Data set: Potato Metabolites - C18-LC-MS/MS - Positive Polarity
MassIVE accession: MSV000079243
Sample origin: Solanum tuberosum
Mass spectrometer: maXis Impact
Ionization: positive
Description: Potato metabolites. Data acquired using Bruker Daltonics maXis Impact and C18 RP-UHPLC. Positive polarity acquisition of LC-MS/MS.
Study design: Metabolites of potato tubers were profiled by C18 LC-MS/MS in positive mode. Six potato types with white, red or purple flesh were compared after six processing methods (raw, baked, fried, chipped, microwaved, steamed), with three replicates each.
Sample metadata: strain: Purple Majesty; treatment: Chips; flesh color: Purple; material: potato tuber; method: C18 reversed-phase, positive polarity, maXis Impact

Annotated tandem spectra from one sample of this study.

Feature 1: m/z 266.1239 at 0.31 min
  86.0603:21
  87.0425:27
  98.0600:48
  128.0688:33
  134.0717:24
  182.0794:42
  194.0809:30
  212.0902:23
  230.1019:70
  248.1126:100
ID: C10H20NO7+; most likely C10H19NO7 as [M+H]+. No structure assigned. Estimated probability 0.95.
Candidates for C10H19NO7 [M+H]+, with the chance of each: 1-[(3-carboxypropyl)amino]-1-deoxy-fructofuranose, O=C(O)CCCNCC1(O)OC(CO)C(O)C1O: 11% | none of these: 89%
Peak assignments: m/z 86.0603 C4H8NO+ | m/z 98.0600 C5H8NO+ | m/z 134.0717 C9H10O+• | m/z 194.0809 C10H12NO3+ (loss of H8O4) | m/z 212.0902 C10H14NO4+ (loss of 3 H2O) | m/z 230.1019 C10H16NO5+ (loss of 2 H2O) | m/z 248.1126 C10H18NO6+ (loss of H2O)

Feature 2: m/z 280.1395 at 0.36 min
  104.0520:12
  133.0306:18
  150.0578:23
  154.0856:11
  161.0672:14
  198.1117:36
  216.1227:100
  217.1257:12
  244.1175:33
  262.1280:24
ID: C11H22NO7+; most likely C11H21NO7 as [M+H]+. No structure assigned. Estimated probability 0.97.
Candidates for C11H21NO7 [M+H]+, with the chance of each: CC(C)C(NCC(=O)C(O)C(O)C(O)CO)C(=O)O: 22% | N-(1-Deoxy-1-fructosyl)valine, CC(C)C(NCC1(O)OC(CO)C(O)C1O)C(=O)O: 20% | N-(1-deoxy-fructopyranos-1-yl)-valine betaine, CC(C)C(NCC1(O)OCC(O)C(O)C1O)C(=O)O: 19% | CC(C)C(NC(C=O)C(O)C(O)C(O)CO)C(=O)O: 8% | none of these: 31%
Peak assignments: m/z 154.0856 C8H12NO2+ | m/z 198.1117 C10H16NO3+ (loss of CH6O4) | m/z 216.1227 C10H18NO4+ (loss of CH2O2 + H2O) | m/z 244.1175 C11H18NO5+ (loss of 2 H2O) | m/z 262.1280 C11H20NO6+ (loss of H2O)

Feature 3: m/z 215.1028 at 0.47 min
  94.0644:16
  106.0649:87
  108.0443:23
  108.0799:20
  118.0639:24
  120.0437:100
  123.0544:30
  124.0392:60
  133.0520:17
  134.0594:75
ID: C9H15N2O4+; most likely C9H14N2O4 as [M+H]+. No structure assigned. Estimated probability 1.00.
Peak assignments: m/z 94.0644 C6H8N+ | m/z 106.0649 C7H8N+ | m/z 108.0443 C6H6NO+ | m/z 108.0799 C7H10N+ | m/z 118.0639 C8H8N+ (loss of CH7NO4) | m/z 120.0437 C7H6NO+ (loss of C2H9NO3) | m/z 123.0544 C6H7N2O+ (loss of C3H8O3) | m/z 124.0392 C6H6NO2+ (loss of C3H9NO2) | m/z 133.0520 C8H7NO+• | m/z 134.0594 C8H8NO+ (loss of CH7NO3)

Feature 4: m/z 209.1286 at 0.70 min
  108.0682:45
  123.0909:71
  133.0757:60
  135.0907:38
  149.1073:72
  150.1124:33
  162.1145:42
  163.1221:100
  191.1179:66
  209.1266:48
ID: The ion is C11H17N2O2+. Estimated probability 1.00.
Peak assignments: m/z 108.0682 C6H8N2+• | m/z 123.0909 C7H11N2+ (loss of C4H6O2) | m/z 133.0757 C8H9N2+ (loss of C3H8O2) | m/z 135.0907 C8H11N2+ (loss of C3H6O2) | m/z 149.1073 C9H13N2+ (loss of C2H4O2) | m/z 162.1145 C10H14N2+• | m/z 163.1221 C10H15N2+ (loss of CH2O2) | m/z 191.1179 C11H15N2O+ (loss of H2O) | m/z 209.1266 C11H17N2O2+ (precursor)

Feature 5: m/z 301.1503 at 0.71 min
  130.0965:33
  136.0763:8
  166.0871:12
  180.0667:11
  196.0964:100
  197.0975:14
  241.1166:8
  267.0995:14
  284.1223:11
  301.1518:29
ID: Level 4: C12H20N4O5 | [M+H]+.
Peak assignments: m/z 130.0965 C5H12N3O+ | m/z 136.0763 C8H10NO+ | m/z 166.0871 C9H12NO2+ | m/z 180.0667 C9H10NO3+ | m/z 196.0964 C10H14NO3+ | m/z 241.1166 C11H17N2O4+ (loss of CH4N2O) | m/z 284.1223 C12H18N3O5+ (loss of NH3) | m/z 301.1518 C12H21N4O5+ (precursor)

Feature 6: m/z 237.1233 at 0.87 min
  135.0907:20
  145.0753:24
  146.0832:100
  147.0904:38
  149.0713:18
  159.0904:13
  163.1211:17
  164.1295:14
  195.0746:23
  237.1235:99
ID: The ion is C12H17N2O3+. Estimated probability 0.93.
Peak assignments: m/z 135.0907 C8H11N2+ | m/z 145.0753 C9H9N2+ (loss of C3H8O3) | m/z 146.0832 C9H10N2+• | m/z 147.0904 C9H11N2+ (loss of C3H6O3) | m/z 149.0713 C8H9N2O+ (loss of C4H8O2) | m/z 159.0904 C10H11N2+ (loss of C2H6O3) | m/z 164.1295 C10H16N2+• | m/z 237.1235 C12H17N2O3+ (precursor)

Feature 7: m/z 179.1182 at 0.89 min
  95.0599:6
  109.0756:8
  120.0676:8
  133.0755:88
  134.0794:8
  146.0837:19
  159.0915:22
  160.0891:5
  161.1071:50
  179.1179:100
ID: The ion is C10H15N2O+. Estimated probability 0.99.
Peak assignments: m/z 95.0599 C5H7N2+ (loss of C5H8O) | m/z 109.0756 C6H9N2+ (loss of C4H6O) | m/z 133.0755 C8H9N2+ (loss of C2H6O) | m/z 146.0837 C9H10N2+• | m/z 161.1071 C10H13N2+ (loss of H2O) | m/z 179.1179 C10H15N2O+ (precursor)

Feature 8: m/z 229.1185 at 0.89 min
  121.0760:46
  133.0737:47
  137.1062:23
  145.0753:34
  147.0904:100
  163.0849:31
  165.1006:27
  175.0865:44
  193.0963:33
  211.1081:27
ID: C10H17N2O4+; most likely C10H16N2O4 as [M+H]+. No structure assigned. Likely class: Diazines. Estimated probability 0.96.
Peak assignments: m/z 121.0760 C7H9N2+ | m/z 137.1062 C8H13N2+ (loss of C2H4O4) | m/z 145.0753 C9H9N2+ (loss of CH8O4) | m/z 147.0904 C9H11N2+ (loss of CH6O4) | m/z 175.0865 C10H11N2O+ (loss of 3 H2O) | m/z 193.0963 C10H13N2O2+ (loss of 2 H2O) | m/z 211.1081 C10H15N2O3+ (loss of H2O)

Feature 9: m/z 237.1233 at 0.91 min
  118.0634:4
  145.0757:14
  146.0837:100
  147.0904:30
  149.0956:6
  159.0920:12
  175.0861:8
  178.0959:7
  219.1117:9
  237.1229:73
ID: The ion is C12H17N2O3+. Estimated probability 1.00.
Peak assignments: m/z 145.0757 C9H9N2+ (loss of C3H8O3) | m/z 146.0837 C9H10N2+• | m/z 147.0904 C9H11N2+ (loss of C3H6O3) | m/z 159.0920 C10H11N2+ (loss of C2H6O3) | m/z 175.0861 C10H11N2O+ (loss of C2H6O2) | m/z 219.1117 C12H15N2O2+ (loss of H2O) | m/z 237.1229 C12H17N2O3+ (precursor)

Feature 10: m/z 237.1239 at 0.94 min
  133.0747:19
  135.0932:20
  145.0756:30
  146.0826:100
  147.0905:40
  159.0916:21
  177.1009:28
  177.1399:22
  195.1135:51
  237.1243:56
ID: Best ion formula, uncertain: C12H17N2O3+. Estimated probability 0.90.
Peak assignments: m/z 145.0756 C9H9N2+ (loss of C3H8O3) | m/z 146.0826 C9H10N2+• | m/z 147.0905 C9H11N2+ (loss of C3H6O3) | m/z 159.0916 C10H11N2+ (loss of C2H6O3) | m/z 177.1009 C10H13N2O+ (loss of C2H4O2) | m/z 195.1135 C10H15N2O2+ (loss of C2H2O) | m/z 237.1243 C12H17N2O3+ (precursor)

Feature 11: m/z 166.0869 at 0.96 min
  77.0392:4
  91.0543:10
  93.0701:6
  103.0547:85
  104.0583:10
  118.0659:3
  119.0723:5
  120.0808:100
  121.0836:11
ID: Level 2: Phenylalanine | C9H11NO2 | [M+H]+ | c1ccccc1CC(N)C(=O)O.
Peak assignments: m/z 91.0543 C7H7+ benzyl/tropylium | m/z 93.0701 C7H9+ (loss of C2H3NO2) | m/z 103.0547 C8H7+ (loss of CH5NO2) | m/z 120.0808 C8H10N+ phenylalanine immonium

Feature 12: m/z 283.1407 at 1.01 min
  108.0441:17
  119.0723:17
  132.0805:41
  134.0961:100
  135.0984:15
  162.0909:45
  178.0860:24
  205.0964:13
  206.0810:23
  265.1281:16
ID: C12H19N4O4+; most likely C12H18N4O4 as [M+H]+. No structure assigned. Estimated probability 0.93.
Peak assignments: m/z 108.0441 C6H6NO+ | m/z 119.0723 C8H9N+• | m/z 132.0805 C9H10N+ | m/z 134.0961 C9H12N+ | m/z 162.0909 C10H12NO+ | m/z 178.0860 C10H12NO2+ | m/z 205.0964 C11H13N2O2+ (loss of CH6N2O2) | m/z 206.0810 C11H12NO3+ (loss of CH7N3O) | m/z 265.1281 C12H17N4O3+ (loss of H2O)
